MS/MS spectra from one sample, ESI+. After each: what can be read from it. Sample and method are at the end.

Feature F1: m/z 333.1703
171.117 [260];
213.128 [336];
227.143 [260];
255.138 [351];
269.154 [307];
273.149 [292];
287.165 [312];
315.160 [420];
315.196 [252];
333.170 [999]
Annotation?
Composition C19H25O5+; not identified further. Retention 491 s.
Peak assignments: 171.117: C13H15+ | 213.128: C15H17O+ | 227.143: C16H19O+ | 255.138: C17H19O2+ | 269.154: C18H21O2+ | 273.149: C17H21O3+ | 287.165: C18H23O3+ | 315.160: C19H23O4+ | 333.170: precursor

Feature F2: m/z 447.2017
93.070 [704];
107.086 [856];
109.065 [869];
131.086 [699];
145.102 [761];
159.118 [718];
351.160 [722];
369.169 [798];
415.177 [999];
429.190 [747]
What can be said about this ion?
Unknown. Retention 491 s.

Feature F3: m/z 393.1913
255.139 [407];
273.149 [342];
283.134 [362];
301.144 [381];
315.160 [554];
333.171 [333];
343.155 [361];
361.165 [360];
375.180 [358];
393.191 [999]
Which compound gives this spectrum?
C21H29O7+; most likely C21H28O7 as [M+H]+. No structure assigned. Retention 491 s.
Peak assignments: 255.139: C17H19O2+ | 273.149: C17H21O3+ | 283.134: C18H19O3+ | 301.144: C18H21O4+ | 315.160: C19H23O4+ | 333.171: C19H25O5+ | 343.155: C20H23O5+ | 361.165: C20H25O6+ | 375.180: C21H27O6+ | 393.191: precursor

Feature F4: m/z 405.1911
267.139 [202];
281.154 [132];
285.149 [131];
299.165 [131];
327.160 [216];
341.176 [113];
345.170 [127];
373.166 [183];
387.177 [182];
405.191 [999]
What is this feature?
Composition C22H29O7+; not identified further. Retention 492 s.
Peak assignments: 267.139: C18H19O2+ | 281.154: C19H21O2+ | 285.149: C18H21O3+ | 299.165: C19H23O3+ | 327.160: C20H23O4+ | 341.176: C21H25O4+ | 345.170: C20H25O5+ | 373.166: C21H25O6+ | 405.191: precursor

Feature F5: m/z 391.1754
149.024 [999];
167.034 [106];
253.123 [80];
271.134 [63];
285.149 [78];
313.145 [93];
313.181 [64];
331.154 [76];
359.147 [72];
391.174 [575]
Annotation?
Composition C21H27O7+; not identified further. Retention 492 s.
Peak assignments: 149.024: C8H5O3+ | 167.034: C8H7O4+ | 253.123: C17H17O2+ | 271.134: C17H19O3+ | 285.149: C18H21O3+ | 313.145: C19H21O4+ | 313.181: C20H25O3+ | 331.154: C19H23O5+ | 391.174: precursor

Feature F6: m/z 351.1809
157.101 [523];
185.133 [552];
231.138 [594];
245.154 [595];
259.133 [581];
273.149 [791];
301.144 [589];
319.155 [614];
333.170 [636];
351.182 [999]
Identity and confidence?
C19H27O6+; most likely C19H26O6 as [M+H]+. No structure assigned. Retention 492 s.
Peak assignments: 157.101: C12H13+ | 185.133: C14H17+ | 231.138: C15H19O2+ | 245.154: C16H21O2+ | 259.133: C16H19O3+ | 273.149: C17H21O3+ | 301.144: C18H21O4+ | 319.155: C18H23O5+ | 333.170: C19H25O5+ | 351.182: precursor

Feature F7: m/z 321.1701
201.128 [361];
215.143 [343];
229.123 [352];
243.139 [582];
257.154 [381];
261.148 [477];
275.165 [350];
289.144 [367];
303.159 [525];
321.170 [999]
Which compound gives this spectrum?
C18H25O5+; most likely C18H24O5 as [M+H]+. No structure assigned. Retention 492 s.
Peak assignments: 201.128: C14H17O+ | 215.143: C15H19O+ | 229.123: C15H17O2+ | 243.139: C16H19O2+ | 257.154: C17H21O2+ | 261.148: C16H21O3+ | 275.165: C17H23O3+ | 289.144: C17H21O4+ | 303.159: C18H23O4+ | 321.170: precursor

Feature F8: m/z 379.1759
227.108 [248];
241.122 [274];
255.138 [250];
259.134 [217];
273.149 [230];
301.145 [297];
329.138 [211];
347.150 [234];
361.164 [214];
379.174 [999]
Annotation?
C20H27O7+; most likely C20H26O7 as [M+H]+. No structure assigned. Retention 493 s.
Peak assignments: 227.108: C15H15O2+ | 241.122: C16H17O2+ | 255.138: C17H19O2+ | 259.134: C16H19O3+ | 273.149: C17H21O3+ | 301.145: C18H21O4+ | 329.138: C19H21O5+ | 347.150: C19H23O6+ | 361.164: C20H25O6+ | 379.174: precursor

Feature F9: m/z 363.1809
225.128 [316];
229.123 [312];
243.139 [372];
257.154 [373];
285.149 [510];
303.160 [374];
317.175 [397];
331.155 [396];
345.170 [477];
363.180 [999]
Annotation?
Composition C20H27O6+; not identified further. Retention 493 s.
Peak assignments: 225.128: C16H17O+ | 229.123: C15H17O2+ | 243.139: C16H19O2+ | 257.154: C17H21O2+ | 285.149: C18H21O3+ | 303.160: C18H23O4+ | 317.175: C19H25O4+ | 331.155: C19H23O5+ | 345.170: C20H25O5+ | 363.180: precursor

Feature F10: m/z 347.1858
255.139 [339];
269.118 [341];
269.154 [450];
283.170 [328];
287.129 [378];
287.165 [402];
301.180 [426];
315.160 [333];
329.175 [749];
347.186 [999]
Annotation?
Composition C20H27O5+; not identified further. Retention 495 s.
Peak assignments: 255.139: C17H19O2+ | 269.118: C17H17O3+ | 269.154: C18H21O2+ | 283.170: C19H23O2+ | 287.129: C17H19O4+ | 287.165: C18H23O3+ | 301.180: C19H25O3+ | 315.160: C19H23O4+ | 329.175: C20H25O4+ | 347.186: precursor

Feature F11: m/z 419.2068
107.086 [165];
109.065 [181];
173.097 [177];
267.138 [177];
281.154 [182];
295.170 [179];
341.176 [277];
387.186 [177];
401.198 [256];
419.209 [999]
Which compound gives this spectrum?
Composition C23H31O7+; not identified further. Retention 495 s.
Peak assignments: 107.086: C8H11+ | 109.065: C7H9O+ | 173.097: C12H13O+ | 267.138: C18H19O2+ | 281.154: C19H21O2+ | 295.170: C20H23O2+ | 341.176: C21H25O4+ | 419.209: precursor

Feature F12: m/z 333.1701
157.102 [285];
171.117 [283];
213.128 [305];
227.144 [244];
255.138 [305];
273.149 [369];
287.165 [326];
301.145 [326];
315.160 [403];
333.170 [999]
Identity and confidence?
Composition C19H25O5+; not identified further. Retention 496 s.
Peak assignments: 157.102: C12H13+ | 171.117: C13H15+ | 213.128: C15H17O+ | 227.144: C16H19O+ | 255.138: C17H19O2+ | 273.149: C17H21O3+ | 287.165: C18H23O3+ | 301.145: C18H21O4+ | 315.160: C19H23O4+ | 333.170: precursor

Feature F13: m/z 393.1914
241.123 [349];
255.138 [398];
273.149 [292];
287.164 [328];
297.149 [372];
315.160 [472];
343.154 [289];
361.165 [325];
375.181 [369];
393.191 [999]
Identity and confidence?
Composition C21H29O7+; not identified further. Retention 497 s.
Peak assignments: 241.123: C16H17O2+ | 255.138: C17H19O2+ | 273.149: C17H21O3+ | 287.164: C18H23O3+ | 297.149: C19H21O3+ | 315.160: C19H23O4+ | 343.154: C20H23O5+ | 361.165: C20H25O6+ | 375.181: C21H27O6+ | 393.191: precursor

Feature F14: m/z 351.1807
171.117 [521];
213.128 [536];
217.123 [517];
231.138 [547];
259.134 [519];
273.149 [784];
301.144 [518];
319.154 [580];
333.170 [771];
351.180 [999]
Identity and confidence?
Composition C19H27O6+; not identified further. Retention 498 s.
Peak assignments: 171.117: C13H15+ | 213.128: C15H17O+ | 217.123: C14H17O2+ | 231.138: C15H19O2+ | 259.134: C16H19O3+ | 273.149: C17H21O3+ | 301.144: C18H21O4+ | 319.154: C18H23O5+ | 333.170: C19H25O5+ | 351.180: precursor

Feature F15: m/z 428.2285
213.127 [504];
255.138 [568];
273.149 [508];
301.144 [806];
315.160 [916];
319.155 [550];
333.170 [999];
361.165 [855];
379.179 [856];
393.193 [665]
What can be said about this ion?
C21H34NO8+; most likely C21H30O8 as [M+NH4]+. No structure assigned. Retention 498 s.
Peak assignments: 213.127: C15H17O+ | 301.144: C18H21O4+ | 315.160: C19H23O4+ | 319.155: C18H23O5+ | 333.170: C19H25O5+ | 361.165: C20H25O6+ | 393.193: C21H29O7+

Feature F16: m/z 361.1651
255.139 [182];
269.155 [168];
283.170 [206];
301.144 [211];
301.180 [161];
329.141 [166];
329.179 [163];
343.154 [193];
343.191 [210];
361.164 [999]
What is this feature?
Composition C20H25O6+; not identified further. Retention 498 s.
Peak assignments: 255.139: C17H19O2+ | 269.155: C18H21O2+ | 283.170: C19H23O2+ | 301.144: C18H21O4+ | 343.154: C20H23O5+ | 361.164: precursor

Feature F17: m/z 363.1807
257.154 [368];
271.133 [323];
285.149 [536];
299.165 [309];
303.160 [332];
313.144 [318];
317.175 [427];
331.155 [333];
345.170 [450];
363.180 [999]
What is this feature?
Composition C20H27O6+; not identified further. Retention 499 s.
Peak assignments: 257.154: C17H21O2+ | 271.133: C17H19O3+ | 285.149: C18H21O3+ | 299.165: C19H23O3+ | 303.160: C18H23O4+ | 313.144: C19H21O4+ | 317.175: C19H25O4+ | 331.155: C19H23O5+ | 345.170: C20H25O5+ | 363.180: precursor

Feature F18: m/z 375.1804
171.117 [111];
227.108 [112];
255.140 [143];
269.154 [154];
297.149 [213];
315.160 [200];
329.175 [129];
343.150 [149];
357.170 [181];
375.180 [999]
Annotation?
Composition C21H27O6+; not identified further. Retention 499 s.
Peak assignments: 171.117: C13H15+ | 227.108: C15H15O2+ | 269.154: C18H21O2+ | 297.149: C19H21O3+ | 315.160: C19H23O4+ | 329.175: C20H25O4+ | 357.170: C21H25O5+ | 375.180: precursor

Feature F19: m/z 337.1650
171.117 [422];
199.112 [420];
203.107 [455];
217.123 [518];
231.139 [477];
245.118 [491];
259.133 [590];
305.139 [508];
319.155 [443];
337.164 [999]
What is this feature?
C18H25O6+; most likely C18H24O6 as [M+H]+. No structure assigned. Retention 499 s.
Peak assignments: 171.117: C13H15+ | 199.112: C14H15O+ | 203.107: C13H15O2+ | 217.123: C14H17O2+ | 231.139: C15H19O2+ | 245.118: C15H17O3+ | 259.133: C16H19O3+ | 305.139: C17H21O5+ | 319.155: C18H23O5+ | 337.164: precursor

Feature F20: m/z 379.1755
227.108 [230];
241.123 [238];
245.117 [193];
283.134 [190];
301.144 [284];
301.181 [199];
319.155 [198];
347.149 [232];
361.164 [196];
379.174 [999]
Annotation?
Composition C20H27O7+; not identified further. Retention 500 s.
Peak assignments: 241.123: C16H17O2+ | 245.117: C15H17O3+ | 283.134: C18H19O3+ | 301.144: C18H21O4+ | 301.181: C19H25O3+ | 319.155: C18H23O5+ | 347.149: C19H23O6+ | 361.164: C20H25O6+ | 379.174: precursor

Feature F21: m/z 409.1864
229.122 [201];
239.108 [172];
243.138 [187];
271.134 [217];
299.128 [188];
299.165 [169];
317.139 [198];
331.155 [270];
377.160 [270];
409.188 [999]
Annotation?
C21H29O8+; most likely C21H28O8 as [M+H]+. No structure assigned. Retention 501 s.
Peak assignments: 229.122: C15H17O2+ | 243.138: C16H19O2+ | 271.134: C17H19O3+ | 299.128: C18H19O4+ | 299.165: C19H23O3+ | 317.139: C18H21O5+ | 331.155: C19H23O5+ | 377.160: C20H25O7+ | 409.188: precursor

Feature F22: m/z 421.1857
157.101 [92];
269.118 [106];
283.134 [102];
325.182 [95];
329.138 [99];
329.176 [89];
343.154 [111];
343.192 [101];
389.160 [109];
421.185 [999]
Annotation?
Composition C22H29O8+; not identified further. Retention 501 s.
Peak assignments: 157.101: C12H13+ | 269.118: C17H17O3+ | 283.134: C18H19O3+ | 325.182: C21H25O3+ | 329.138: C19H21O5+ | 329.176: C20H25O4+ | 343.154: C20H23O5+ | 343.192: C21H27O4+ | 389.160: C21H25O7+ | 421.185: precursor

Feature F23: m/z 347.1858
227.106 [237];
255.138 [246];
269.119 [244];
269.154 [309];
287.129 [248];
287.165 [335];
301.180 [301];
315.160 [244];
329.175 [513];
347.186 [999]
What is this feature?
Composition C20H27O5+; not identified further. Retention 502 s.
Peak assignments: 227.106: C15H15O2+ | 255.138: C17H19O2+ | 269.119: C17H17O3+ | 269.154: C18H21O2+ | 287.129: C17H19O4+ | 287.165: C18H23O3+ | 301.180: C19H25O3+ | 315.160: C19H23O4+ | 329.175: C20H25O4+ | 347.186: precursor

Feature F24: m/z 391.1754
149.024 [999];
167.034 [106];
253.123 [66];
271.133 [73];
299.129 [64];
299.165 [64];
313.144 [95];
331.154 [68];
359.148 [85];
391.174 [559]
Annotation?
C21H27O7+; most likely C21H26O7 as [M+H]+. No structure assigned. Retention 503 s.
Peak assignments: 149.024: C8H5O3+ | 167.034: C8H7O4+ | 253.123: C17H17O2+ | 271.133: C17H19O3+ | 299.129: C18H19O4+ | 299.165: C19H23O3+ | 313.144: C19H21O4+ | 331.154: C19H23O5+ | 391.174: precursor

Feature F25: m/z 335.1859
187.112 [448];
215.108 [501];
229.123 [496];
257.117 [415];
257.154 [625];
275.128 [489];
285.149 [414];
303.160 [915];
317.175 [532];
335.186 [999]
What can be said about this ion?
Composition C19H27O5+; not identified further. Retention 503 s.
Peak assignments: 187.112: C13H15O+ | 215.108: C14H15O2+ | 229.123: C15H17O2+ | 257.117: C16H17O3+ | 257.154: C17H21O2+ | 275.128: C16H19O4+ | 285.149: C18H21O3+ | 303.160: C18H23O4+ | 317.175: C19H25O4+ | 335.186: precursor

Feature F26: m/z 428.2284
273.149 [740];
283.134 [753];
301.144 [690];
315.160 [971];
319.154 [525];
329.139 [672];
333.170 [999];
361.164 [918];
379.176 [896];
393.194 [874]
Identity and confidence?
C21H34NO8+; most likely C21H30O8 as [M+NH4]+. No structure assigned. Retention 504 s.
Peak assignments: 283.134: C18H19O3+ | 301.144: C18H21O4+ | 315.160: C19H23O4+ | 319.154: C18H23O5+ | 329.139: C19H21O5+ | 333.170: C19H25O5+ | 361.164: C20H25O6+ | 379.176: C20H27O7+

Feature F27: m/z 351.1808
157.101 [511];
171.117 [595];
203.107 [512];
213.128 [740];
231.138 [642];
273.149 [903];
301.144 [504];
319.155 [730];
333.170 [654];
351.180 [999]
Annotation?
Composition C19H27O6+; not identified further. Retention 504 s.
Peak assignments: 157.101: C12H13+ | 171.117: C13H15+ | 203.107: C13H15O2+ | 213.128: C15H17O+ | 231.138: C15H19O2+ | 273.149: C17H21O3+ | 301.144: C18H21O4+ | 319.155: C18H23O5+ | 333.170: C19H25O5+ | 351.180: precursor

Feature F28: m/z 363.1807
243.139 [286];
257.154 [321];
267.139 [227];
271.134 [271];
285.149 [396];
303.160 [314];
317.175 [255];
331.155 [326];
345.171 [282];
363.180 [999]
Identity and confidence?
Composition C20H27O6+; not identified further. Retention 505 s.
Peak assignments: 243.139: C16H19O2+ | 257.154: C17H21O2+ | 267.139: C18H19O2+ | 271.134: C17H19O3+ | 285.149: C18H21O3+ | 303.160: C18H23O4+ | 317.175: C19H25O4+ | 331.155: C19H23O5+ | 345.171: C20H25O5+ | 363.180: precursor

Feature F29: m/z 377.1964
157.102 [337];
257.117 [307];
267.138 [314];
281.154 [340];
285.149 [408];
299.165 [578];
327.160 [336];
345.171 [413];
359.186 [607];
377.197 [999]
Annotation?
Composition C21H29O6+; not identified further. Class: Prenol lipids. Retention 505 s.
Peak assignments: 157.102: C12H13+ | 257.117: C16H17O3+ | 267.138: C18H19O2+ | 281.154: C19H21O2+ | 285.149: C18H21O3+ | 299.165: C19H23O3+ | 327.160: C20H23O4+ | 345.171: C20H25O5+ | 359.186: C21H27O5+ | 377.197: precursor

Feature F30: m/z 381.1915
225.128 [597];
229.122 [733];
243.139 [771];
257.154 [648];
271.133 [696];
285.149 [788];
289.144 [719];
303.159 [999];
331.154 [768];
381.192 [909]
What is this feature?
C20H29O7+; most likely C20H28O7 as [M+H]+. No structure assigned. Retention 506 s.
Peak assignments: 229.122: C15H17O2+ | 243.139: C16H19O2+ | 257.154: C17H21O2+ | 271.133: C17H19O3+ | 285.149: C18H21O3+ | 289.144: C17H21O4+ | 303.159: C18H23O4+ | 331.154: C19H23O5+ | 381.192: precursor

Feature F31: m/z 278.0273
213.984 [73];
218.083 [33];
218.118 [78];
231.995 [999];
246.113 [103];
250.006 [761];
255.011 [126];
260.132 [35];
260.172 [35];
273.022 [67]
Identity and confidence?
Not annotated. Retention 507 s.

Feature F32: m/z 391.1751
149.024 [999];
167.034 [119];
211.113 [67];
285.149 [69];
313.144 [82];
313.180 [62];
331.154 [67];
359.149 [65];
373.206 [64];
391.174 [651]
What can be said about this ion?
C21H27O7+; most likely C21H26O7 as [M+H]+. No structure assigned. Retention 508 s.
Peak assignments: 149.024: C8H5O3+ | 167.034: C8H7O4+ | 211.113: C15H15O+ | 285.149: C18H21O3+ | 313.144: C19H21O4+ | 313.180: C20H25O3+ | 331.154: C19H23O5+ | 359.149: C20H23O6+ | 391.174: precursor

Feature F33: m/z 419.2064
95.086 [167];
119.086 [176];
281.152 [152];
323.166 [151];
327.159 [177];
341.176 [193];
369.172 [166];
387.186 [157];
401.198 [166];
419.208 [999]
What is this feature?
Composition C23H31O7+; not identified further. Retention 508 s.
Peak assignments: 95.086: C7H11+ | 119.086: C9H11+ | 323.166: C21H23O3+ | 327.159: C20H23O4+ | 341.176: C21H25O4+ | 401.198: C23H29O6+ | 419.208: precursor

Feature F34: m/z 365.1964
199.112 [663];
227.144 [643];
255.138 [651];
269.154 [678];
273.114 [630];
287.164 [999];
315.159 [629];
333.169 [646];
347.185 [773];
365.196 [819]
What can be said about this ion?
C20H29O6+; most likely C20H28O6 as [M+H]+. No structure assigned. Retention 511 s.
Peak assignments: 199.112: C14H15O+ | 227.144: C16H19O+ | 255.138: C17H19O2+ | 269.154: C18H21O2+ | 287.164: C18H23O3+ | 315.159: C19H23O4+ | 333.169: C19H25O5+ | 347.185: C20H27O5+ | 365.196: precursor

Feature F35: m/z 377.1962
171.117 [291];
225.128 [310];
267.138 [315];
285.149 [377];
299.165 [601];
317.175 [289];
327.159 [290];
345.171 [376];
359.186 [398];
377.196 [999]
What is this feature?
Composition C21H29O6+; not identified further. Retention 511 s.
Peak assignments: 171.117: C13H15+ | 225.128: C16H17O+ | 267.138: C18H19O2+ | 285.149: C18H21O3+ | 299.165: C19H23O3+ | 317.175: C19H25O4+ | 327.159: C20H23O4+ | 345.171: C20H25O5+ | 359.186: C21H27O5+ | 377.196: precursor

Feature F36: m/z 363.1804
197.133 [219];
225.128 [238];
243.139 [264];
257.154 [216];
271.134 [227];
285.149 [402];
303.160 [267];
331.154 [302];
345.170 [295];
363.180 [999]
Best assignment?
C20H27O6+; most likely C20H26O6 as [M+H]+. No structure assigned. Retention 512 s.
Peak assignments: 197.133: C15H17+ | 225.128: C16H17O+ | 243.139: C16H19O2+ | 257.154: C17H21O2+ | 271.134: C17H19O3+ | 285.149: C18H21O3+ | 303.160: C18H23O4+ | 331.154: C19H23O5+ | 345.170: C20H25O5+ | 363.180: precursor

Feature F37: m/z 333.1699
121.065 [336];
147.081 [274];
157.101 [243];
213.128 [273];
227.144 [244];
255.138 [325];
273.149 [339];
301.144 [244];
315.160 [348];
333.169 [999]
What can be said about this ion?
Composition C19H25O5+; not identified further. Retention 513 s.
Peak assignments: 121.065: C8H9O+ | 147.081: C10H11O+ | 157.101: C12H13+ | 213.128: C15H17O+ | 227.144: C16H19O+ | 255.138: C17H19O2+ | 273.149: C17H21O3+ | 301.144: C18H21O4+ | 315.160: C19H23O4+ | 333.169: precursor

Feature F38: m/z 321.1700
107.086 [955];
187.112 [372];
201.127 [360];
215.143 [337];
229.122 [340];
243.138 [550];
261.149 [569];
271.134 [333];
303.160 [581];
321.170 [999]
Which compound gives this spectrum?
C18H25O5+; most likely C18H24O5 as [M+H]+. No structure assigned. Retention 514 s.
Peak assignments: 107.086: C8H11+ | 187.112: C13H15O+ | 201.127: C14H17O+ | 215.143: C15H19O+ | 229.122: C15H17O2+ | 243.138: C16H19O2+ | 261.149: C16H21O3+ | 271.134: C17H19O3+ | 303.160: C18H23O4+ | 321.170: precursor

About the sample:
Source given for the study: environmental samples
Acquired on: Q Exactive
Method: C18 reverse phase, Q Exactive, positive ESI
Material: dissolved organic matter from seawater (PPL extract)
Extract: solid phase extraction (PPL), methanol
Dataset: Lab ETNP 2017 and 2018
